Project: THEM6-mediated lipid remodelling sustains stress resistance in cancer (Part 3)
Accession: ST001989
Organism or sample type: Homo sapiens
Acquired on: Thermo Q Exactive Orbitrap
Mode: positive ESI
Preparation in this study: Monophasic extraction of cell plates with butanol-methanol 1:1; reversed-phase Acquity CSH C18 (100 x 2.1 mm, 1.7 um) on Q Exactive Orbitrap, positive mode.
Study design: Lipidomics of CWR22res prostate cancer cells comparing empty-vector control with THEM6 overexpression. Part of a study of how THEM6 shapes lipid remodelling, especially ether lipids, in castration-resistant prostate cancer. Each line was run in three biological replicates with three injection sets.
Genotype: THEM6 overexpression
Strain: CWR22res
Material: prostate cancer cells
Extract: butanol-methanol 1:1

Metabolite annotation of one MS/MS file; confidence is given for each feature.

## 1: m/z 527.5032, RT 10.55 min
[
509.490 <20> [C33H65O3+];
313.272 <21> [C19H37O3+];
285.241 <100> [C17H33O3+];
221.201 <7>;
211.206 <13> [C14H27O+];
183.111 <7>;
85.101 <18> [C6H13+];
71.085 <24> [C5H11+];
60.086 <6>;
57.070 <21> [C4H9+];
57.033 <9> [C3H5O+]
]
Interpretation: The ion is C33H67O4+.

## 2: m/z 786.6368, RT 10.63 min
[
645.574 <6>;
184.073 <100> [C5H15NO4P+]
]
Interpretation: The ion is C45H89NO7P+. Class: Glycerophospholipids.

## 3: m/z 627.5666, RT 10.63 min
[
625.014 <5>;
341.348 <5>;
326.285 <4>;
310.052 <4>;
301.684 <4>;
127.016 <4>;
59.060 <100> [C2H7N2+]
]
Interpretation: The ion is C37H75N2O5+. Another ion of the same compound would help confirm this.

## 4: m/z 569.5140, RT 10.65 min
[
551.502 <78> [C35H67O4+];
508.412 <11>;
362.354 <12>;
313.272 <100> [C19H37O3+];
239.237 <14> [C16H31O+];
170.017 <10>;
155.917 <9>;
132.981 <9>;
85.977 <8>;
57.070 <8> [C4H9+]
]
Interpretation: Tentative composition C35H69O5+.

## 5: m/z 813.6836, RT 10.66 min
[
184.073 <100> [C5H15NO4P+]
]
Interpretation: Lipid SM 42:2;O2 (C47H93N2O6P, [M+H]+); chains and positions are not fixed.

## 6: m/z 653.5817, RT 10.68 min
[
497.756 <6>;
327.178 <5>;
279.850 <4>;
271.872 <5>;
207.935 <5>;
59.061 <100> [C2H7N2+]
]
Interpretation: The ion is C39H77N2O5+. Another ion of the same compound would help confirm this.

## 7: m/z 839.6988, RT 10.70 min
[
656.572 <9> [C39H79NO4P+];
184.073 <100> [C5H15NO4P+];
133.985 <5>;
123.849 <5>;
118.026 <5>;
103.015 <5>
]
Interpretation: [M+H]+ of SM 44:3;O2, C49H95N2O6P (rule-based lipid annotation). Sum composition; the individual chains are not resolved.

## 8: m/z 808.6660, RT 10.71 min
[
778.563 <52>;
628.590 <66> [C46H76+•];
622.344 <58>;
439.762 <58>;
264.269 <100>;
115.888 <44>
]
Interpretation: Fragments are those of a hexosylceramide. Mass fits HexCer 18:1;O2/24:2, C48H89NO8, as [M+H]+.

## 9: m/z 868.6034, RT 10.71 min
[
814.985 <6>;
683.573 <7> [C41H80O5P+];
661.609 <14>;
611.341 <8>;
427.276 <6>;
385.161 <7>;
276.986 <6>;
207.998 <43> [C3H8NNaO6P+];
184.073 <100>
]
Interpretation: The ion is C46H88NNaO10P+. Another ion of the same compound would help confirm this.

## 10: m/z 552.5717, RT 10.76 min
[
552.568 <24> [C36H74NO2+ precursor];
534.559 <57> [C36H72NO+];
489.834 <19>;
347.037 <20>;
322.088 <19>;
286.311 <20> [C18H40NO+];
284.294 <27> [C18H38NO+];
268.299 <100> [C18H38N+];
106.133 <16>;
73.987 <16>;
59.033 <14>
]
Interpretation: Likely formula C36H73NO2 ([M+H]+, ion C36H74NO2+).
Ranked candidates for C36H73NO2 [M+H]+: N-[(2S,3R)-3-hydroxyoctadecan-2-yl]octadecanamide, CCCCCCCCCCCCCCCCCC(=O)NC(C)C(O)CCCCCCCCCCCCCCC, p=0.30; N-(12-hydroxyoctadecyl)octadecanamide, CCCCCCCCCCCCCCCCCC(=O)NCCCCCCCCCCCC(O)CCCCCC, p=0.04; other, p=0.66

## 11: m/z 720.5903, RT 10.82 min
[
720.588 <20> [C40H83NO7P+ precursor];
605.547 <45> [C39H73O4+];
579.569 <72> [C38H75O3+];
537.278 <13>;
184.073 <100> [C5H15NO4P+];
141.961 <11>;
85.101 <16> [C6H13+];
53.022 <10>
]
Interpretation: The ion is C40H83NO7P+. Class: Glycerophospholipids.

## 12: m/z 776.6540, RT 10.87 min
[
776.644 <7> [C44H91NO7P+ precursor];
635.586 <13>;
184.073 <100> [C5H15NO4P+]
]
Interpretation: Level 3: PC O-36:0 | C44H90NO7P | [M+H]+.

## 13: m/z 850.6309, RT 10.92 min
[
803.227 <23>;
709.615 <100>;
423.381 <36> [C27H51O3+];
360.881 <40>;
262.906 <73>;
184.073 <57> [C5H15NO4P+];
176.094 <17>;
147.175 <16>
]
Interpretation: Precursor ion composition C49H89NO8P+; no structure assigned.

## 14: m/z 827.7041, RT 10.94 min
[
597.321 <4>;
184.073 <100> [C5H15NO4P+]
]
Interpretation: SM 43:2;O2, C48H95N2O6P, [M+H]+; sphingomyelin by its class-specific fragments.

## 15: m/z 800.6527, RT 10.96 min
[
800.651 <7> [C46H91NO7P+ precursor];
659.594 <15> [C43H79O4+];
184.073 <100> [C5H15NO4P+]
]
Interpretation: ether phosphatidylcholine; PC O-38:2; C46H90NO7P; [M+H]+.

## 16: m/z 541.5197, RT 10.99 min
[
523.508 <84> [C34H67O3+];
471.431 <47>;
313.272 <100> [C19H37O3+];
299.256 <90> [C18H35O3+];
85.101 <65> [C6H13+];
75.095 <33>;
54.956 <33>
]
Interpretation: The ion is C34H69O4+.

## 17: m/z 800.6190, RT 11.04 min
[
659.595 <6> [C43H79O4+];
184.073 <100> [C5H15NO4P+]
]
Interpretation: The ion is C45H87NO8P+. Class: Glycerophospholipids.

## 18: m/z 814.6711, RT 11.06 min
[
814.659 <7> [C47H93NO7P+ precursor];
636.111 <8>;
634.609 <18> [C41H80NO3+];
616.598 <26> [C41H78NO2+];
264.268 <30> [C18H34N+];
184.073 <100> [C5H15NO4P+];
148.023 <6>
]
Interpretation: Precursor ion composition C47H93NO7P+; no structure assigned.

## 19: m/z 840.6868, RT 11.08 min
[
642.615 <25> [C43H80NO2+];
318.248 <22>;
262.252 <22> [C18H32N+];
195.905 <20>;
184.073 <100> [C5H15NO4P+];
138.963 <20>;
89.058 <20>
]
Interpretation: Precursor ion composition C49H95NO7P+; no structure assigned.

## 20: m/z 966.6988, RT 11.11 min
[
706.972 <17>;
689.643 <100> [C45H85O4+];
544.800 <18>;
332.161 <18> [C15H27NO5P+];
80.025 <12> [C5H4O+•]
]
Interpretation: Fragments are those of a phosphatidylinositol. Mass fits PI 42:1, C51H97O13P, as [M+NH4]+.
